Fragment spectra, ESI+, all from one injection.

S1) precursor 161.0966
161.0967:999[precursor] 146.0729:211[C10H10O+•] 133.1011:168[C10H13+ (CO lost)] 131.0496:189[C9H7O+ (C2H6 lost)] 128.0625:84[C10H8+•] 121.0652:130[C8H9O+ (C3H4 lost)] 105.0703:180[C8H9+ (C3H4O lost)] 103.0542:129[C8H7+ (C3H6O lost)] 91.0546:148[C7H7+ (C4H6O lost)] 77.0386:189[C6H5+ (C5H8O lost)]
Call: The ion is C11H13O+. (p = 1.00). Retention 773 s.

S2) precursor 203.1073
175.1122:70[C12H15O+ (CO lost)] 162.0999:137 161.0967:999[C11H13O+ (C2H2O lost)] 146.0733:106[C10H10O+•] 145.0652:97[C10H9O+ (C3H6O lost)] 133.1009:65[C10H13+ (C3H2O2 lost)] 131.0499:99[C9H7O+ (C4H8O lost)] 121.0653:63[C8H9O+ (C5H6O lost)] 115.0541:64[C9H7+ (C4H8O2 lost)] 105.0700:90[C8H9+ (C5H6O2 lost)]
Call: The ion is C13H15O2+. (p = 1.00). Retention 774 s.

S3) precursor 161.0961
161.0966:999[precursor] 146.0725:181[C10H10O+•] 133.1014:117[C10H13+ (CO lost)] 131.0492:99[C9H7O+ (C2H6 lost)] 121.0649:87[C8H9O+ (C3H4 lost)] 115.0542:91[C9H7+ (C2H6O lost)] 105.0702:165[C8H9+ (C3H4O lost)] 103.0545:124[C8H7+ (C3H6O lost)] 91.0545:119[C7H7+ (C4H6O lost)] 77.0387:129[C6H5+ (C5H8O lost)]
Call: The ion is C11H13O+. (p = 0.99). Retention 777 s.

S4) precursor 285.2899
285.2909:375[precursor] 268.2654:102[C17H34NO+ (NH3 lost)] 106.0860:50 101.0790:63 100.0756:999[C5H10NO+] 72.0444:47[C3H6NO+]
Call: Ion C17H37N2O+, likely [M+H]+ of C17H36N2O; structure open. Class: Carboxylic acids and derivatives. (p = 0.99). Retention 778 s.
Chance of each structure for C17H36N2O [M+H]+: CCCCCCCCCCCCNCCCNC(C)=O (in silico) (0.21); CCCCCCCCCCCNCCCCNC(C)=O (0.07); other (0.72)

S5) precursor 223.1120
223.1127:225[precursor] 205.1015:230[C16H13+ (H2O lost)] 155.0604:251 146.0680:90 145.0653:999[C10H9O+ (C6H6 lost)] 127.0542:89[C10H7+ (C6H8O lost)] 117.0700:220[C9H9+] 115.0545:157[C9H7+] 105.0338:169[C7H5O+] 91.0545:190[C7H7+]
Call: Ion C16H15O+, likely [M+H]+ of C16H14O; structure open. (p = 0.98). Retention 856 s.

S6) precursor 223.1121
223.1125:250[precursor] 205.1013:223[C16H13+ (H2O lost)] 155.0607:190 146.0687:92 145.0651:999[C10H9O+ (C6H6 lost)] 117.0701:182[C9H9+] 115.0543:148[C9H7+] 105.0336:196[C7H5O+] 91.0543:142[C7H7+] 77.0386:88[C6H5+]
Call: Ion C16H15O+, likely [M+H]+ of C16H14O; structure open. (p = 0.98). Retention 859 s.

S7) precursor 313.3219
313.3227:599[precursor] 296.2961:64[C19H38NO+ (NH3 lost)] 149.0605:39 101.0797:57 100.0762:999[C5H10NO+] 72.0447:67[C3H6NO+]
Call: Ion C19H41N2O+, likely [M+H]+ of C19H40N2O; structure open. Class: Carboxylic acids and derivatives. (p = 0.86). Retention 861 s.
Chance of each structure for C19H40N2O [M+H]+: CCCCCCCCCCCCCCNCCCNC(C)=O (in silico) (0.22); CCCCCCCCCCCCCNCCCCNC(C)=O (0.06); other (0.72)

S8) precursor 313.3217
313.3222:543[precursor] 296.2955:86[C19H38NO+ (NH3 lost)] 101.0797:63 100.0761:999[C5H10NO+] 72.0442:49[C3H6NO+]
Call: Ion C19H41N2O+, likely [M+H]+ of C19H40N2O; structure open. Class: Carboxylic acids and derivatives. (p = 0.86). Retention 862 s.
Chance of each structure for C19H40N2O [M+H]+: CCCCCCCCCCCCCCNCCCNC(C)=O (in silico) (0.22); CCCCCCCCCCCCCNCCCCNC(C)=O (0.06); other (0.72)

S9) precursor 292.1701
234.1364:184 233.1328:999[C18H17+ (C2H5NO lost)] 218.1088:147[C17H14+•] 203.0856:260[C16H11+ (C4H11NO lost)] 202.0774:154[C16H10+•] 191.0859:371[C15H11+] 178.0781:203[C14H10+•] 117.0702:311[C9H9+] 105.0701:371[C8H9+] 91.0544:489[C7H7+]
Call: The ion is C20H22NO+. Class: Dibenzocycloheptenes. (p = 1.00). Retention 869 s.

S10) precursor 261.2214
261.2220:491[precursor] 243.2113:999[C18H27+ (H2O lost)] 203.1799:894[C15H23+ (C3H6O lost)] 187.1490:294[C14H19+ (C4H10O lost)] 177.1642:731[C13H21+ (C5H8O lost)] 133.1015:280[C10H13+] 121.1013:302[C9H13+] 107.0856:339[C8H11+] 105.0699:301[C8H9+] 95.0856:508[C7H11+]
Call: The ion is C18H29O+. (p = 1.00). Retention 882 s.

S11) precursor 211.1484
211.1481:999[precursor] 183.1171:108[C14H15+ (C2H4 lost)] 170.1045:85 169.1015:516[C13H13+ (C3H6 lost)] 167.0855:78[C13H11+ (C3H8 lost)] 165.0698:70 153.0699:97[C12H9+ (C4H10 lost)] 141.0701:572[C11H9+ (C5H10 lost)] 128.0627:114[C10H8+•] 115.0541:103[C9H7+ (C7H12 lost)]
Call: The ion is C16H19+. (p = 1.00). Retention 895 s.

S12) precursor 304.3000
304.3003:999[precursor] 285.2204:24 213.2403:53 212.2378:271[C14H30N+ (C7H8 lost)] 163.1123:28 92.0577:68 91.0544:647[C7H7+] 81.0698:33[C6H9+]
Call: Benzododecinium, CCCCCCCCCCCC[N+](C)(C)Cc1ccccc1 or a close isomer (C21H38N, [M]+). Class: Benzene and substituted derivatives. (p = 0.96). Retention 897 s.
Chance of each structure for C21H38N [M]+: Benzododecinium, CCCCCCCCCCCC[N+](C)(C)Cc1ccccc1 (0.96); other (0.04)

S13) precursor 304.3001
304.3004:999[precursor] 213.2409:40 212.2377:297[C14H30N+ (C7H8 lost)] 163.1118:24 105.0701:23 92.0580:48 91.0545:675[C7H7+] 65.0387:26
Call: Benzododecinium, CCCCCCCCCCCC[N+](C)(C)Cc1ccccc1 or a close isomer (C21H38N, [M]+). Class: Benzene and substituted derivatives. (p = 0.93). Retention 898 s.
Chance of each structure for C21H38N [M]+: Benzododecinium, CCCCCCCCCCCC[N+](C)(C)Cc1ccccc1 (0.93); other (0.07)

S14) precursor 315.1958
315.1962:493[precursor] 313.2358:145 269.1903:126[C19H25O+ (CH2O2 lost)] 227.1436:71[C16H19O+ (C4H8O2 lost)] 199.1127:82[C14H15O+] 188.1152:156 187.1120:999[C13H15O+] 171.0802:90[C12H11O+] 117.0696:79 91.0543:87
Call: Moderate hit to 1,4a-dimethyl-9-oxo-7-propan-2-yl-3,4,10,10a-tetrahydro-2H-phenanthrene-1-carboxylic acid, C1CCC2(C)c3ccc(C(C)C)cc3C(=O)CC2C1(C)C(=O)O; C20H26O3 as [M+H]+. The formula is firmer than the structure. (Prenol lipids). Retention 899 s.

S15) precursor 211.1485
211.1487:999[precursor] 183.1164:83 170.1051:86 169.1017:473[C13H13+ (C3H6 lost)] 166.0772:72 165.0700:90 153.0700:108[C12H9+ (C4H10 lost)] 141.0702:477[C11H9+ (C5H10 lost)] 128.0626:107[C10H8+•] 115.0544:111[C9H7+ (C7H12 lost)]
Call: The ion is C16H19+. (p = 1.00). Retention 899 s.

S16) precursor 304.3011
304.3004:999[precursor] 213.2408:59 212.2377:323[C14H30N+ (C7H8 lost)] 107.0860:23 92.0580:59 91.0545:728[C7H7+] 58.0649:27
Call: Benzododecinium, CCCCCCCCCCCC[N+](C)(C)Cc1ccccc1 or a close isomer (C21H38N, [M]+). Class: Benzene and substituted derivatives. (p = 0.94). Retention 901 s.
Chance of each structure for C21H38N [M]+: Benzododecinium, CCCCCCCCCCCC[N+](C)(C)Cc1ccccc1 (0.94); other (0.06)

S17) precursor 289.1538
289.1546:731[precursor] 234.0957:98 233.0915:999[C8H19NaO4P+ (C4H8 lost)] 201.0893:37 189.0924:56 177.0289:470[C4H11NaO4P+] 120.9663:59 105.0695:38 85.0646:36
Call: Ion C12H27NaO4P+, likely [M+Na]+ of C12H27O4P; structure open. Class: Organic phosphoric acids and derivatives. (p = 0.99). Retention 906 s.
Chance of each structure for C12H27O4P [M+Na]+: Triisobutyl phosphate, CC(C)COP(=O)(OCC(C)C)OCC(C)C (0.27); Tributyl phosphate, CCCCOP(=O)(OCCCC)OCCCC (0.06); other (0.67)

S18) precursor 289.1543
289.1548:694[precursor] 234.0954:114 233.0919:999[C8H19NaO4P+ (C4H8 lost)] 201.0893:70 189.0908:72 177.0291:500[C4H11NaO4P+] 120.9663:68 85.0649:54[C5H9O+]
Call: Ion C12H27NaO4P+, likely [M+Na]+ of C12H27O4P; structure open. Class: Organic phosphoric acids and derivatives. (p = 0.99). Retention 907 s.
Chance of each structure for C12H27O4P [M+Na]+: Triisobutyl phosphate, CC(C)COP(=O)(OCC(C)C)OCC(C)C (0.27); Tributyl phosphate, CCCCOP(=O)(OCCCC)OCCCC (0.06); other (0.67)

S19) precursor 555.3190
290.1580:142 289.1546:999[C12H27NaO4P+] 233.0917:107[C8H19NaO4P+]
Call: The ion is C24H54NaO8P2+. Class: Organic phosphoric acids and derivatives. (p = 0.98). Retention 908 s.

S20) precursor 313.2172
313.2172:999[precursor] 311.1987:105 253.1956:166[C19H25+ (C2H4O2 lost)] 146.1046:77 145.1018:500[C11H13+] 131.0856:89[C10H11+] 130.0779:82[C10H10+•] 129.0702:91[C10H9+] 105.0700:113[C8H9+] 91.0546:171[C7H7+]
Call: The ion is C21H29O2+. (p = 1.00). Retention 919 s.

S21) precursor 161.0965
161.0966:999[precursor] 146.0725:219[C10H10O+•] 133.1019:143[C10H13+ (CO lost)] 131.0494:141[C9H7O+ (C2H6 lost)] 121.0653:99[C8H9O+ (C3H4 lost)] 105.0701:193[C8H9+ (C3H4O lost)] 105.0340:87[C7H5O+ (C4H8 lost)] 103.0546:79[C8H7+ (C3H6O lost)] 91.0543:121[C7H7+ (C4H6O lost)] 77.0388:143[C6H5+ (C5H8O lost)]
Call: The ion is C11H13O+. (p = 0.99). Retention 943 s.

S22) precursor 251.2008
251.2013:110[precursor] 233.1910:162[C16H25O+ (H2O lost)] 215.1795:108[C16H23+ (2 H2O lost)] 192.1835:151 191.1797:999[C14H23+ (C2H4O2 lost)] 109.1011:221[C8H13+] 107.0858:137[C8H11+] 95.0857:218[C7H11+] 93.0700:105[C7H9+] 81.0698:151[C6H9+]
Call: C16H26O2, seen as [M+H]+. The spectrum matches Sclareolide, CC1(C)CCCC2(C)C1CCC1(C)OC(=O)CC12 (MSI level 2). Compound class: Organoheterocyclic compounds > Naphthofurans. Retention 952 s.

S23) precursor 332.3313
332.3319:999[precursor] 241.2717:40 240.2690:293[C16H34N+ (C7H8 lost)] 92.0579:44 91.0544:661[C7H7+] 65.0388:32[C5H5+]
Call: Benzyl-dimethyl-tetradecylammonium, CCCCCCCCCCCCCC[N+](C)(C)Cc1ccccc1 or a close isomer (C23H42N, [M]+). Class: Benzene and substituted derivatives. (p = 0.96). Retention 978 s.
Chance of each structure for C23H42N [M]+: Benzyl-dimethyl-tetradecylammonium, CCCCCCCCCCCCCC[N+](C)(C)Cc1ccccc1 (0.96); other (0.04)

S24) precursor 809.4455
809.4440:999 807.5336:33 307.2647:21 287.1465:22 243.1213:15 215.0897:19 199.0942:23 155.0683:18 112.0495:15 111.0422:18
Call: Unknown. Retention 987 s.

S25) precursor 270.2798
270.2803:999[precursor] 214.2174:16[C13H28NO+ (C4H8 lost)] 159.1587:28 158.1548:234[C9H20NO+] 102.0916:32[C5H12NO+] 71.0856:18[C5H11+]
Call: Ion C17H36NO+, likely [M+H]+ of C17H35NO; structure open. (p = 0.98). Retention 1018 s.
Chance of each structure for C17H35NO [M+H]+: N-octylnonanamide, CCCCCCCCNC(=O)CCCCCCCC (0.14); N-(2-ethylhexyl)-3,5,5-trimethylhexanamide, CCCCC(CC)CNC(=O)CC(C)CC(C)(C)C (0.09); 7-methyl-N-octyloctanamide, CCCCCCCCNC(=O)CCCCCC(C)C (0.06); other (0.71)

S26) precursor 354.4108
354.4111:999[precursor] 214.2540:13[C14H32N+] 186.2224:9[C12H28N+]
Call: The ion is C24H52N+. Class: Organonitrogen compounds. (p = 1.00). Retention 1076 s.

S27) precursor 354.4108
354.4111:999[precursor] 214.2543:11[C14H32N+] 186.2219:9[C12H28N+] 71.0857:6[C5H11+]
Call: The ion is C24H52N+. Class: Organonitrogen compounds. (p = 1.00). Retention 1077 s.

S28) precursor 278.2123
278.2131:999[precursor] 167.0901:85 166.0872:814[C9H12NO2+] 152.0667:59 151.0632:537[C8H9NO2+•] 150.0555:312[C8H8NO2+] 135.0636:27 134.0607:265[C8H8NO+] 107.0727:26 106.0657:42[C7H8N+]
Call: Level 3: C17H27NO2 | [M+H]+ | 2-Ethylhexyl 4-(dimethylamino)benzoate or isomer | CCCCC(CC)COC(=O)c1ccc(N(C)C)cc1 The spectrum does not separate it from Terbucarb (CNC(=O)Oc1c(C(C)(C)C)cc(C)cc1C(C)(C)C). Class: Benzene and substituted derivatives. Retention 1093 s.

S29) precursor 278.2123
278.2126:999[precursor] 167.0899:103 166.0868:899[C9H12NO2+] 152.0663:53 151.0632:772[C8H9NO2+•] 150.0555:433[C8H8NO2+] 135.0637:32 134.0604:330[C8H8NO+] 107.0721:29 106.0656:39[C7H8N+]
Call: [M+H]+ of 2-Ethylhexyl 4-(dimethylamino)benzoate (C17H27NO2); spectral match. CCCCC(CC)COC(=O)c1ccc(N(C)C)cc1 The isomer Terbucarb (CNC(=O)Oc1c(C(C)(C)C)cc(C)cc1C(C)(C)C) fits about as well. Belongs to Benzenoids / Benzene and substituted derivatives. Retention 1096 s.

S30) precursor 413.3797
413.3800:694[precursor] 396.3729:310 395.3693:999[C29H47+ (H2O lost)] 173.1337:258[C13H17+] 159.1181:415[C12H15+] 133.1017:282[C10H13+] 105.0703:433[C8H9+] 95.0859:383[C7H11+] 93.0702:261[C7H9+] 81.0702:323[C6H9+]
Call: The ion is C29H49O+. Class: Steroids and steroid derivatives. (p = 1.00). Retention 1116 s.

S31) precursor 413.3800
413.3799:659[precursor] 396.3723:402 395.3696:999[C29H47+ (H2O lost)] 273.0305:390 161.1336:253[C12H17+] 159.1177:525[C12H15+] 105.0703:423[C8H9+] 95.0861:425[C7H11+] 93.0704:241[C7H9+] 81.0701:314[C6H9+]
Call: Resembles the [M+H-H2O]+ spectrum of 7alpha-Hydroxycholesterol (CC(C)CCCC(C)C1CCC2C3C(O)C=C4CC(O)CCC4(C)C3CCC12C, m/z 385.3465); the precursor differs by +C2H4. (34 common, 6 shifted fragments) Ion formula C29H49O+. The formula is firmer than the structure. Retention 1118 s.

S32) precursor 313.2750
313.2756:999[precursor] 257.2489:124[C16H33O2+ (C3H4O lost)] 256.2641:203 97.1016:103[C7H13+] 95.0861:305[C7H11+] 85.1015:295[C6H13+] 83.0858:163[C6H11+] 81.0702:226[C6H9+] 71.0857:280[C5H11+] 69.0702:104[C5H9+]
Call: The ion is C19H37O3+. Class: Glycerolipids. (p = 1.00). Retention 1123 s.

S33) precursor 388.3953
388.3954:999[precursor] 296.3322:66[C20H42N+ (C7H8 lost)] 251.0483:41 221.2097:29 220.2069:167[C15H26N+] 106.0660:36[C7H8N+] 94.0656:33[C6H8N+] 93.0575:53 92.0578:17 91.0546:203[C7H7+]
Call: The ion is C27H50N+. (p = 0.94). Retention 1125 s.

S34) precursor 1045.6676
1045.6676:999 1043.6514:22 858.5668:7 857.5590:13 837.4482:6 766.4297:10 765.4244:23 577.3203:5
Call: Not annotated. Retention 1167 s.

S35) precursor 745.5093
745.5102:999[precursor] 549.2899:6[C24H46NaO12+] 535.2739:13[C23H44NaO12+] 463.2523:19[C20H40NaO10+]
Call: Ion C38H74NaO12+, likely [M+Na]+ of C38H74O12; structure open. Another ion of the same compound would help confirm this. (p = 0.91). Retention 1193 s.

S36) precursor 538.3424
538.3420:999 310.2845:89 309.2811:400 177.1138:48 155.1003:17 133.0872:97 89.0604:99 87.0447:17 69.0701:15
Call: Not annotated. Retention 1201 s.

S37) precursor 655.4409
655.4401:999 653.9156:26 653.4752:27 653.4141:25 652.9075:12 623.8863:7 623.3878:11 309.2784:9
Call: No annotation. Retention 1223 s.

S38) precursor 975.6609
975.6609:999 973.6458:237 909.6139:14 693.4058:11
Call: No annotation. Retention 1230 s.

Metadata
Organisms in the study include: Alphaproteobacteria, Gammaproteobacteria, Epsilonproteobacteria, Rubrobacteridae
Acquired on: maXis
Preparation in this study: Cultures (100 mL, mostly ASW/HD 1:10) grown 3-5 days; biomass extracted with acetone, reconstituted in acetonitrile; UPLC C18 column, positive ESI, Bruker maXis HD QToF, data-dependent MS/MS.
Sample metadata: material: bacterial cells; method: C18 reversed phase, positive ESI, maXis QToF; extract: acetone extract of biomass
Project: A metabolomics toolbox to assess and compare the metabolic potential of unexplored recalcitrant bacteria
